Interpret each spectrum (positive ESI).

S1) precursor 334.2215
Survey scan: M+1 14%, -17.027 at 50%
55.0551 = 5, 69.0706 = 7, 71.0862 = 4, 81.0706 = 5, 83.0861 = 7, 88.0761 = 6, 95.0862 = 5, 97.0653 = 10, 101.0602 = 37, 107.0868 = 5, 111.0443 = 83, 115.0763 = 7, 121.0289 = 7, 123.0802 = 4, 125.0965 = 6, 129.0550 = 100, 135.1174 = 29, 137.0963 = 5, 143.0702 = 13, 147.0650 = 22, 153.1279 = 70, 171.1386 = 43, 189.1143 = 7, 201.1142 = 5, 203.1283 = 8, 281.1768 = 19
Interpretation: Likely formula C16H28O6 ([M+NH4]+, ion C16H32NO6+). (p = 0.99). Retention time: 13.8 min. CE 30.
Assigned peaks: m/z 55.0551 C4H7+; m/z 69.0706 C5H9+; m/z 71.0862 C5H11+; m/z 81.0706 C6H9+; m/z 83.0861 C6H11+; m/z 95.0862 C7H11+; m/z 97.0653 C6H9O+; m/z 101.0602 C5H9O2+; m/z 107.0868 C8H11+; m/z 111.0443 C6H7O2+; m/z 115.0763 C6H11O2+; m/z 121.0289 C7H5O2+; m/z 123.0802 C8H11O+; m/z 125.0965 C8H13O+; m/z 129.0550 C6H9O3+; m/z 135.1174 C10H15+; m/z 137.0963 C9H13O+; m/z 143.0702 C7H11O3+; m/z 147.0650 C6H11O4+; m/z 153.1279 C10H17O+; m/z 171.1386 C10H19O2+; m/z 203.1283 C10H19O4+
Possible structures for C16H28O6 [M+NH4]+ (probability): O=C(O)CCCCCCCCCOC(=O)CCCCC(=O)O (in silico): 0.13; none of these: 0.87

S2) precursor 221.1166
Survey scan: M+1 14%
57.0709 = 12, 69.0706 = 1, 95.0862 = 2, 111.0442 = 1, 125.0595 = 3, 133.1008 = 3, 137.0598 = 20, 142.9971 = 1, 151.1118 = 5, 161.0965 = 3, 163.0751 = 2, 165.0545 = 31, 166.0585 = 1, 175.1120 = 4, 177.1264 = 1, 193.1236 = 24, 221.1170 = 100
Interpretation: Ion formula C13H17O3+; adduct and structure open. (p = 1.00). Retention time: 14.1 min. CE 30.
Assigned peaks: m/z 57.0709 C4H9+; m/z 69.0706 C5H9+; m/z 95.0862 C7H11+; m/z 111.0442 C6H7O2+; m/z 125.0595 C7H9O2+ loss of C6H8O; m/z 133.1008 C10H13+ loss of C3H4O3; m/z 137.0598 C8H9O2+ loss of C5H8O; m/z 151.1118 C10H15O+ loss of C3H2O2; m/z 161.0965 C11H13O+ loss of C2H4O2; m/z 163.0751 C10H11O2+ loss of C3H6O; m/z 165.0545 C9H9O3+ loss of C4H8; m/z 175.1120 C12H15O+ loss of CH2O2; m/z 193.1236 C12H17O2+ loss of CO; m/z 221.1170 precursor

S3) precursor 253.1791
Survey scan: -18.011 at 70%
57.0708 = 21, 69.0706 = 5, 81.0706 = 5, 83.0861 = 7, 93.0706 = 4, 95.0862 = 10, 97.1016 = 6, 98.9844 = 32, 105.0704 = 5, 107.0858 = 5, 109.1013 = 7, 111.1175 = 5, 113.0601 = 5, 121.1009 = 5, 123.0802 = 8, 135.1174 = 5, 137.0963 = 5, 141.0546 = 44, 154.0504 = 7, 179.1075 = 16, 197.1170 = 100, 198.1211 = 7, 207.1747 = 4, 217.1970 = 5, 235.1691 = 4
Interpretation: Likely formula C15H24O3 ([M+H]+, ion C15H25O3+). (p = 0.94). Retention time: 14.1 min. CE 30.
Assigned peaks: m/z 57.0708 C4H9+; m/z 69.0706 C5H9+; m/z 81.0706 C6H9+; m/z 83.0861 C6H11+; m/z 93.0706 C7H9+; m/z 95.0862 C7H11+; m/z 97.1016 C7H13+; m/z 105.0704 C8H9+; m/z 107.0858 C8H11+; m/z 109.1013 C8H13+; m/z 111.1175 C8H15+; m/z 113.0601 C6H9O2+; m/z 121.1009 C9H13+; m/z 123.0802 C8H11O+; m/z 135.1174 C10H15+; m/z 137.0963 C9H13O+; m/z 141.0546 C7H9O3+; m/z 179.1075 C11H15O2+ loss of C4H10O; m/z 197.1170 C11H17O3+ loss of C4H8; m/z 207.1747 C14H23O+ loss of CH2O2; m/z 235.1691 C15H23O2+ loss of H2O

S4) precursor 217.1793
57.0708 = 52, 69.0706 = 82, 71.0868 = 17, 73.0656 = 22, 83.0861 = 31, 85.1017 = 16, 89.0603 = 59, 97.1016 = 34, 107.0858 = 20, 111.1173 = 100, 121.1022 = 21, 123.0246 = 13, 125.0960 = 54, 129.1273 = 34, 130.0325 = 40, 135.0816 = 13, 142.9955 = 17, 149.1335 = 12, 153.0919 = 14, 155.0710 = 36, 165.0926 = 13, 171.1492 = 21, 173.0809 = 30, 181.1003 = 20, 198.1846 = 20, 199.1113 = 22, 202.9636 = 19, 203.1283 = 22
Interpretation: Likely formula C12H24O3 ([M+H]+, ion C12H25O3+). (p = 0.98). Retention time: 14.1 min. CE 30.
Assigned peaks: m/z 57.0708 C4H9+; m/z 69.0706 C5H9+; m/z 71.0868 C5H11+; m/z 73.0656 C4H9O+; m/z 83.0861 C6H11+; m/z 85.1017 C6H13+; m/z 97.1016 C7H13+; m/z 107.0858 C8H11+; m/z 111.1173 C8H15+; m/z 121.1022 C9H13+ loss of C3H12O3; m/z 129.1273 C8H17O+ loss of C4H8O2; m/z 149.1335 C11H17+ loss of CH8O3

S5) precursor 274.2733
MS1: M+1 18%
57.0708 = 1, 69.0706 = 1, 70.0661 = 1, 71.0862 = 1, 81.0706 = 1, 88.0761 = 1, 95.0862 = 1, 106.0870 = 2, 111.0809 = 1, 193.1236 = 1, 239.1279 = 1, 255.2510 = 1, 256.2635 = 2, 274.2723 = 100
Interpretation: Tentative: Lauryldiethanolamine (C16H35NO2, [M+H]+), CCCCCCCCCCCCN(CCO)CCO, or a close isomer. Chain, branch and double-bond positions are not determined. Retention time: 13.9 min. CE 30.
Assigned peaks: m/z 57.0708 C4H9+; m/z 70.0661 C4H8N+; m/z 71.0862 C5H11+; m/z 88.0761 C4H10NO+; m/z 106.0870 C4H12NO2+; m/z 256.2635 C16H34NO+ loss of H2O; m/z 274.2723 precursor

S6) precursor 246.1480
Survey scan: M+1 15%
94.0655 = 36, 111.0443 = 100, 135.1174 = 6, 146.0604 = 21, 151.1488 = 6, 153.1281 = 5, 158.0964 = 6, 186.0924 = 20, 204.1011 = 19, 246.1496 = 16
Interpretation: Ion formula C15H20NO2+; adduct and structure open. (p = 1.00). Retention time: 13.8 min. CE 30.
Assigned peaks: m/z 94.0655 C6H8N+; m/z 111.0443 C6H7O2+; m/z 135.1174 C10H15+; m/z 146.0604 C9H8NO+; m/z 153.1281 C10H17O+ loss of C5H3NO; m/z 158.0964 C11H12N+ loss of C4H8O2; m/z 186.0924 C12H12NO+ loss of C3H8O; m/z 246.1496 precursor

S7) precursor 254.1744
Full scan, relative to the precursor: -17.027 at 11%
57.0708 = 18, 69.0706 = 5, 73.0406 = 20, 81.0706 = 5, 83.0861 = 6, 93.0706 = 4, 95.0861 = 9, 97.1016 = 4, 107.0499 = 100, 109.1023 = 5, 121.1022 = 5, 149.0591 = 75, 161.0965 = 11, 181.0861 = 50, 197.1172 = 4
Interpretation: Likely formula C14H20O3 ([M+NH4]+, ion C14H24NO3+). (p = 0.96). Retention time: 13.9 min. CE 30.
Assigned peaks: m/z 57.0708 C4H9+; m/z 69.0706 C5H9+; m/z 81.0706 C6H9+; m/z 83.0861 C6H11+; m/z 93.0706 C7H9+; m/z 95.0861 C7H11+; m/z 97.1016 C7H13+; m/z 107.0499 C7H7O+; m/z 109.1023 C8H13+; m/z 121.1022 C9H13+; m/z 161.0965 C11H13O+ loss of C3H11NO2; m/z 181.0861 C10H13O3+ loss of C4H11N; m/z 197.1172 C11H17O3+ loss of C3H7N
Possible structures for C14H20O3 [M+NH4]+ (probability): methyl 3-[4-[(2-methylpropan-2-yl)oxy]phenyl]propanoate, COC(=O)CCc1ccc(OC(C)(C)C)cc1: 0.29; none of these: 0.71

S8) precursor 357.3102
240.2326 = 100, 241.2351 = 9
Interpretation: Ion formula C20H41N2O3+; adduct and structure open. (p = 0.98). Retention time: 14.1 min. CE 30.
Assigned peaks: m/z 240.2326 C15H30NO+
Possible structures for C20H41N2O3 [M]+ (probability): CCCCCCCCCCCC(=O)NCCC[N+](C)(C)CC(=O)OC: 0.30; CCCCCCCCCCCC(=O)NCCC[N+](C)(C)CCC(=O)O (in silico): 0.05; CCCCCCCCCCCC(=O)NCCC[N+](C)(C)C(C)C(=O)O (in silico): 0.03; none of these: 0.62

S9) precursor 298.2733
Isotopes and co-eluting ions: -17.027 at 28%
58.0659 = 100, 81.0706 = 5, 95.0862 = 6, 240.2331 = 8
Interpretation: Ion formula C18H36NO2+; adduct and structure open. (p = 1.00). Retention time: 14.0 min. CE 30.
Assigned peaks: m/z 58.0659 C3H8N+; m/z 81.0706 C6H9+; m/z 95.0862 C7H11+; m/z 240.2331 C15H30NO+ loss of C3H6O

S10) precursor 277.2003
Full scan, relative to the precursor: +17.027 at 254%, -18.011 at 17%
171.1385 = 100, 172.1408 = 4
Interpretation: Likely formula C14H28O5 ([M+H]+, ion C14H29O5+). (p = 1.00). Retention time: 14.0 min. CE 30.
Assigned peaks: m/z 171.1385 C10H19O2+
Possible structures for C14H28O5 [M+H]+ (probability): 2-[2-(2-hydroxyethoxy)ethoxy]ethyl octanoate, CCCCCCCC(=O)OCCOCCOCCO: 0.46; none of these: 0.54

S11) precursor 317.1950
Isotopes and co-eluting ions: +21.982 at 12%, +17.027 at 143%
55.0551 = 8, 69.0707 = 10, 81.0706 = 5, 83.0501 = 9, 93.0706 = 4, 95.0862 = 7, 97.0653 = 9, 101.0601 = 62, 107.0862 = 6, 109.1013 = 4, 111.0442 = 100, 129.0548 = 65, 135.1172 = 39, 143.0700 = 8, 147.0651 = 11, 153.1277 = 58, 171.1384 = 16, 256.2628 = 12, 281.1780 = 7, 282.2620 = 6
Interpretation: Likely formula C16H28O6 ([M+H]+, ion C16H29O6+). (p = 0.96). Retention time: 13.8 min. CE 30.
Assigned peaks: m/z 55.0551 C4H7+; m/z 69.0707 C5H9+; m/z 81.0706 C6H9+; m/z 83.0501 C5H7O+; m/z 93.0706 C7H9+; m/z 95.0862 C7H11+; m/z 97.0653 C6H9O+; m/z 101.0601 C5H9O2+; m/z 107.0862 C8H11+; m/z 109.1013 C8H13+; m/z 111.0442 C6H7O2+; m/z 129.0548 C6H9O3+; m/z 135.1172 C10H15+; m/z 143.0700 C7H11O3+; m/z 147.0651 C6H11O4+; m/z 153.1277 C10H17O+; m/z 171.1384 C10H19O2+

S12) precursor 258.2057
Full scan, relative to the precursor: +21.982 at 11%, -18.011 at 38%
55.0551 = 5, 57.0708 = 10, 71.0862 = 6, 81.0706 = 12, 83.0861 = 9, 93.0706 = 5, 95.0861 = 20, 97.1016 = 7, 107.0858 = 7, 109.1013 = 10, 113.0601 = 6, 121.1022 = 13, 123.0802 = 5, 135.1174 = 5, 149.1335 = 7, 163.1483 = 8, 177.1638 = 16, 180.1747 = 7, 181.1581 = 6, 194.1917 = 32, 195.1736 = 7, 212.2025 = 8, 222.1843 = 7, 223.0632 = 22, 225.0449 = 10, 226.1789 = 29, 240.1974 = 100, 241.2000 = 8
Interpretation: Likely formula C14H27NO3 ([M+H]+, ion C14H28NO3+). (p = 0.93). Retention time: 13.7 min. CE 30.
Assigned peaks: m/z 55.0551 C4H7+; m/z 57.0708 C4H9+; m/z 71.0862 C5H11+; m/z 81.0706 C6H9+; m/z 83.0861 C6H11+; m/z 93.0706 C7H9+; m/z 95.0861 C7H11+; m/z 97.1016 C7H13+; m/z 107.0858 C8H11+; m/z 109.1013 C8H13+; m/z 113.0601 C6H9O2+; m/z 121.1022 C9H13+; m/z 123.0802 C8H11O+; m/z 135.1174 C10H15+; m/z 149.1335 C11H17+; m/z 163.1483 C12H19+ loss of C2H9NO3; m/z 177.1638 C13H21+ loss of CH7NO3; m/z 180.1747 C12H22N+ loss of C2H6O3; m/z 194.1917 C13H24N+ loss of CH2O2 + H2O; m/z 212.2025 C13H26NO+ loss of CH2O2; m/z 240.1974 C14H26NO2+ loss of H2O
Possible structures for C14H27NO3 [M+H]+ (probability): 14-amino-14-oxotetradecanoic acid, NC(=O)CCCCCCCCCCCCC(=O)O (in silico): 0.12; 14-amino-7-oxotetradecanoic acid, NCCCCCCCC(=O)CCCCCC(=O)O: 0.06; none of these: 0.82

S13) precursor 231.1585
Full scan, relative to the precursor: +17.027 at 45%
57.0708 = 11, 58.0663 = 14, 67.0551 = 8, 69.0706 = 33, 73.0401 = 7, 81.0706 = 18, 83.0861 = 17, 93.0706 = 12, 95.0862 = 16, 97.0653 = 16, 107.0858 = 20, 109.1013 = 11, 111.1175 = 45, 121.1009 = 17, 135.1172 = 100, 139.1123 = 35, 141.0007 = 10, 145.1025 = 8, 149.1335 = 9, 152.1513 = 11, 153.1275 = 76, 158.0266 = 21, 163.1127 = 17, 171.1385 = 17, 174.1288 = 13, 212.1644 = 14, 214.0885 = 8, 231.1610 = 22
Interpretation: Likely formula C12H22O4 ([M+H]+, ion C12H23O4+). (p = 0.99). Retention time: 13.8 min. CE 30.
Assigned peaks: m/z 57.0708 C4H9+; m/z 67.0551 C5H7+; m/z 69.0706 C5H9+; m/z 81.0706 C6H9+; m/z 83.0861 C6H11+; m/z 93.0706 C7H9+; m/z 95.0862 C7H11+; m/z 97.0653 C6H9O+; m/z 107.0858 C8H11+; m/z 109.1013 C8H13+; m/z 111.1175 C8H15+; m/z 121.1009 C9H13+; m/z 135.1172 C10H15+ loss of C2H8O4; m/z 139.1123 C9H15O+ loss of C3H8O3; m/z 145.1025 C11H13+ loss of CH10O4; m/z 149.1335 C11H17+ loss of CH6O4; m/z 153.1275 C10H17O+ loss of C2H6O3; m/z 163.1127 C11H15O+ loss of CH8O3; m/z 171.1385 C10H19O2+ loss of C2H4O2; m/z 231.1610 precursor
Possible structures for C12H22O4 [M+H]+ (probability): Dodecanedioic acid, O=C(O)CCCCCCCCCCC(=O)O: 0.28; 11-methoxy-11-oxoundecanoic acid, COC(=O)CCCCCCCCCC(=O)O: 0.12; none of these: 0.60

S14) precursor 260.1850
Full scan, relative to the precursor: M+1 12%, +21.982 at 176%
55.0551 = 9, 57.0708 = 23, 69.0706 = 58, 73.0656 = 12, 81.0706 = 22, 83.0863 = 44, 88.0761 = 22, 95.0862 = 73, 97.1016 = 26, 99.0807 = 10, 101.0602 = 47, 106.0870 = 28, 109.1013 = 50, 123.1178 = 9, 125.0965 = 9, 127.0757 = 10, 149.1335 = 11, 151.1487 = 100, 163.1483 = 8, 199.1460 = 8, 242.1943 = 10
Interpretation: Ion formula C13H26NO4+; adduct and structure open. (p = 1.00). Retention time: 13.9 min. CE 30.
Assigned peaks: m/z 55.0551 C4H7+; m/z 57.0708 C4H9+; m/z 69.0706 C5H9+; m/z 73.0656 C4H9O+; m/z 81.0706 C6H9+; m/z 83.0863 C6H11+; m/z 95.0862 C7H11+; m/z 97.1016 C7H13+; m/z 99.0807 C6H11O+; m/z 101.0602 C5H9O2+; m/z 109.1013 C8H13+; m/z 123.1178 C9H15+; m/z 125.0965 C8H13O+; m/z 127.0757 C7H11O2+; m/z 149.1335 C11H17+; m/z 151.1487 C11H19+; m/z 163.1483 C12H19+ loss of CH7NO4

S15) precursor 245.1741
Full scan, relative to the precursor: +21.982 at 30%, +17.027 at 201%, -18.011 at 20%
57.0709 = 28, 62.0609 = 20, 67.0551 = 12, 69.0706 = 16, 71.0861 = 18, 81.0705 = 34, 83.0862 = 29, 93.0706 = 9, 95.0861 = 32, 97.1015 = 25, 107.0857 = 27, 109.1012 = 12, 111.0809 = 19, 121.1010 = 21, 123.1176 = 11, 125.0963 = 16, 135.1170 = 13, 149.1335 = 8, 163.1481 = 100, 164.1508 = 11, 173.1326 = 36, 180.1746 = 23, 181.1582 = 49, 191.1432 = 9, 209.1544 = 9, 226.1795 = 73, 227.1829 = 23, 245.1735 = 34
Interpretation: Likely formula C13H24O4 ([M+H]+, ion C13H25O4+). (p = 0.95). Retention time: 14.1 min. CE 30.
Assigned peaks: m/z 57.0709 C4H9+; m/z 67.0551 C5H7+; m/z 69.0706 C5H9+; m/z 71.0861 C5H11+; m/z 81.0705 C6H9+; m/z 83.0862 C6H11+; m/z 93.0706 C7H9+; m/z 95.0861 C7H11+; m/z 97.1015 C7H13+; m/z 107.0857 C8H11+; m/z 109.1012 C8H13+; m/z 111.0809 C7H11O+; m/z 121.1010 C9H13+; m/z 123.1176 C9H15+; m/z 125.0963 C8H13O+; m/z 135.1170 C10H15+; m/z 149.1335 C11H17+ loss of C2H8O4; m/z 163.1481 C12H19+ loss of CH6O4; m/z 173.1326 C13H17+ loss of H8O4; m/z 191.1432 C13H19O+ loss of 3 H2O; m/z 209.1544 C13H21O2+ loss of 2 H2O; m/z 245.1735 precursor
Possible structures for C13H24O4 [M+H]+ (probability): Brassylic acid, O=C(O)CCCCCCCCCCCC(=O)O: 0.12; 12-methoxy-12-oxododecanoic acid, COC(=O)CCCCCCCCCCC(=O)O: 0.03; none of these: 0.85

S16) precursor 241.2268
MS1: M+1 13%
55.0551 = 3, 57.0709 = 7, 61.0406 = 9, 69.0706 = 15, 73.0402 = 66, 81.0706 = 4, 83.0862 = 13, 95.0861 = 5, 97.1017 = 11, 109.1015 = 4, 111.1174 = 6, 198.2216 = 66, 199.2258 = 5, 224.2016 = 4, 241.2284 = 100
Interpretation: Likely formula C14H28N2O ([M+H]+, ion C14H29N2O+). (p = 0.88). Retention time: 13.9 min. CE 30.
Assigned peaks: m/z 55.0551 C4H7+; m/z 57.0709 C4H9+; m/z 69.0706 C5H9+; m/z 73.0402 C2H5N2O+; m/z 81.0706 C6H9+; m/z 83.0862 C6H11+; m/z 95.0861 C7H11+; m/z 97.1017 C7H13+; m/z 109.1015 C8H13+; m/z 111.1174 C8H15+; m/z 198.2216 C13H28N+ loss of HNCO; m/z 224.2016 C14H26NO+ loss of NH3; m/z 241.2284 precursor
Possible structures for C14H28N2O [M+H]+ (probability): 5,5-dipentyl-1,3-diazinan-2-one, CCCCCC1(CCCCC)CNC(=O)NC1: 0.08; 4-undecylimidazolidin-2-one, CCCCCCCCCCCC1CNC(=O)N1: 0.08; none of these: 0.84

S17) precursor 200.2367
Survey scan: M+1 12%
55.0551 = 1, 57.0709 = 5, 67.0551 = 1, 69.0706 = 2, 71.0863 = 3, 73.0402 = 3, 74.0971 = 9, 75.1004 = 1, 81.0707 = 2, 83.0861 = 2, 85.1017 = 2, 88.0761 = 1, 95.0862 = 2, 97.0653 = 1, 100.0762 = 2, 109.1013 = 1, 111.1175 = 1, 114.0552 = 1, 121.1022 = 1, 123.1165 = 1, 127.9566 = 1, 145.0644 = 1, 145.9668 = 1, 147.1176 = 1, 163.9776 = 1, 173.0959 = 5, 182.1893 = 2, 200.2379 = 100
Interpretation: Ion formula C13H30N+; adduct and structure open. (p = 1.00). Retention time: 14.0 min. CE 30.
Assigned peaks: m/z 55.0551 C4H7+; m/z 57.0709 C4H9+; m/z 69.0706 C5H9+; m/z 71.0863 C5H11+; m/z 83.0861 C6H11+; m/z 85.1017 C6H13+; m/z 200.2379 precursor

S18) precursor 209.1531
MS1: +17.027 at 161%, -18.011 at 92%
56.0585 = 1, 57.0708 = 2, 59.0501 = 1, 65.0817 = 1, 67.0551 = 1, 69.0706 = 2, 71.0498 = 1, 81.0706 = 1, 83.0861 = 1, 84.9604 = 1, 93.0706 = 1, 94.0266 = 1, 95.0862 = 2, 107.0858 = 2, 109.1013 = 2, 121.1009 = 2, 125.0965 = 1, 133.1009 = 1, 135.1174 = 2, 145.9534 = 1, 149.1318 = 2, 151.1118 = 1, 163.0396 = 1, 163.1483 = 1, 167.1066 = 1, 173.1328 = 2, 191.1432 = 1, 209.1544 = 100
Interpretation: Ion formula C13H21O2+; adduct and structure open. (p = 1.00). Retention time: 14.2 min. CE 30.
Assigned peaks: m/z 57.0708 C4H9+; m/z 59.0501 C3H7O+; m/z 67.0551 C5H7+; m/z 69.0706 C5H9+; m/z 71.0498 C4H7O+; m/z 81.0706 C6H9+; m/z 83.0861 C6H11+; m/z 93.0706 C7H9+; m/z 95.0862 C7H11+; m/z 107.0858 C8H11+; m/z 109.1013 C8H13+; m/z 121.1009 C9H13+ loss of C4H8O2; m/z 125.0965 C8H13O+ loss of C5H8O; m/z 133.1009 C10H13+ loss of C3H8O2; m/z 135.1174 C10H15+ loss of C3H6O2; m/z 151.1118 C10H15O+ loss of C3H6O; m/z 163.1483 C12H19+ loss of CH2O2; m/z 167.1066 C10H15O2+ loss of C3H6; m/z 173.1328 C13H17+ loss of 2 H2O; m/z 191.1432 C13H19O+ loss of H2O; m/z 209.1544 precursor

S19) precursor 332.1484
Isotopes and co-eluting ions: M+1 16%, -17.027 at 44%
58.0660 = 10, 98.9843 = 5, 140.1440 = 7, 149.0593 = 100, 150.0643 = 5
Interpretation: Best structure, with high confidence: Diethylene glycol dibenzoate, O=C(OCCOCCOC(=O)c1ccccc1)c1ccccc1 (C18H18O5, [M+NH4]+). Likely class: Benzene and substituted derivatives. (p = 0.94). Retention time: 14.1 min. CE 30.
Assigned peaks: m/z 149.0593 C9H9O2+
Possible structures for C18H18O5 [M+NH4]+ (probability): Diethylene glycol dibenzoate, O=C(OCCOCCOC(=O)c1ccccc1)c1ccccc1: 0.94; none of these: 0.06

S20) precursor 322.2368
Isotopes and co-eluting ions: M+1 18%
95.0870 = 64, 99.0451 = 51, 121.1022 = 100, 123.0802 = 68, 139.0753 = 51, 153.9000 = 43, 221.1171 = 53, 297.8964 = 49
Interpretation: Ion formula C19H32NO3+; adduct and structure open. (p = 0.91). Retention time: 14.1 min. CE 30.
Assigned peaks: m/z 99.0451 C5H7O2+; m/z 121.1022 C9H13+; m/z 123.0802 C8H11O+; m/z 139.0753 C8H11O2+; m/z 221.1171 C13H17O3+
Possible structures (probability): C=C1CCC2OC2(C)CCC2C1CC2(C)C(=O)CCC(C)=O as [M+NH4]+: 0.17; CC12CCC(O)CC1CCC1C2CCC2(C)C1CCC2[N+](=O)[O-] as [M+H]+: 0.04; none of these: 0.79

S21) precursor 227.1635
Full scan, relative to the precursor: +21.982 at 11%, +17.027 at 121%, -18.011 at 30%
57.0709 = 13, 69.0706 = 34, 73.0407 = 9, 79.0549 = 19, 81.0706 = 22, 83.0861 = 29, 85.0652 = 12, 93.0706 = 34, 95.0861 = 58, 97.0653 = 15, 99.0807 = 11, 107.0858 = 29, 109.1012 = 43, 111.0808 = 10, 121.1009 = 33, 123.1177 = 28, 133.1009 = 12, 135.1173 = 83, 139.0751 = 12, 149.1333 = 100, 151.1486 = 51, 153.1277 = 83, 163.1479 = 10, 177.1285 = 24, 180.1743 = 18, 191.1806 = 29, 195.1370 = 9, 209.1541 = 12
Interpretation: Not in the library, but it fragments like Methyl jasmonate (CCC=CCC1C(=O)CCC1CC(=O)OC) offset by +2.0157 = +H2. Likely C13H22O3, observed as [M+H]+. Treat the relationship as a lead only. Retention time: 13.9 min. CE 30.
Assigned peaks: m/z 57.0709 C4H9+; m/z 69.0706 C5H9+; m/z 79.0549 C6H7+; m/z 81.0706 C6H9+; m/z 83.0861 C6H11+; m/z 85.0652 C5H9O+; m/z 93.0706 C7H9+; m/z 95.0861 C7H11+; m/z 97.0653 C6H9O+; m/z 99.0807 C6H11O+; m/z 107.0858 C8H11+; m/z 109.1012 C8H13+; m/z 111.0808 C7H11O+; m/z 121.1009 C9H13+; m/z 123.1177 C9H15+; m/z 133.1009 C10H13+ loss of C3H10O3; m/z 135.1173 C10H15+ loss of C3H8O3; m/z 139.0751 C8H11O2+ loss of C5H12O; m/z 149.1333 C11H17+ loss of C2H6O3; m/z 153.1277 C10H17O+ loss of C3H6O2; m/z 177.1285 C12H17O+ loss of CH6O2; m/z 209.1541 C13H21O2+ loss of H2O

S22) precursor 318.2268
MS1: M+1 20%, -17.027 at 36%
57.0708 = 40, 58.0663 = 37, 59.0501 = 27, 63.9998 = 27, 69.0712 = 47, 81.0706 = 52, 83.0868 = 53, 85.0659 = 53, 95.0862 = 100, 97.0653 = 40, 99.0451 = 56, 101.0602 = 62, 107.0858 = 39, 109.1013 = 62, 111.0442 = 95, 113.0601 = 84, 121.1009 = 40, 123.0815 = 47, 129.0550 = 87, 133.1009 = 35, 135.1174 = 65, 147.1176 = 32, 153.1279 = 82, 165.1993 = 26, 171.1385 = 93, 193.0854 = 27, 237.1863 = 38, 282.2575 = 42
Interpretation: Ion formula C16H32NO5+; adduct and structure open. (p = 0.97). Retention time: 14.0 min. CE 30.
Assigned peaks: m/z 57.0708 C4H9+; m/z 59.0501 C3H7O+; m/z 81.0706 C6H9+; m/z 83.0868 C6H11+; m/z 85.0659 C5H9O+; m/z 95.0862 C7H11+; m/z 97.0653 C6H9O+; m/z 99.0451 C5H7O2+; m/z 101.0602 C5H9O2+; m/z 107.0858 C8H11+; m/z 109.1013 C8H13+; m/z 111.0442 C6H7O2+; m/z 113.0601 C6H9O2+; m/z 121.1009 C9H13+; m/z 123.0815 C8H11O+; m/z 129.0550 C6H9O3+; m/z 133.1009 C10H13+; m/z 135.1174 C10H15+; m/z 147.1176 C11H15+; m/z 153.1279 C10H17O+; m/z 171.1385 C10H19O2+; m/z 237.1863 C15H25O2+ loss of CH7NO3

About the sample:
Organism or sample type: Homo sapiens
Mass spectrometer: Agilent 6545 QTOF
Genotype: control (empty vector)
Extract: 80% methanol
Strain: MDA-MB-231
Material: breast cancer cells
Sample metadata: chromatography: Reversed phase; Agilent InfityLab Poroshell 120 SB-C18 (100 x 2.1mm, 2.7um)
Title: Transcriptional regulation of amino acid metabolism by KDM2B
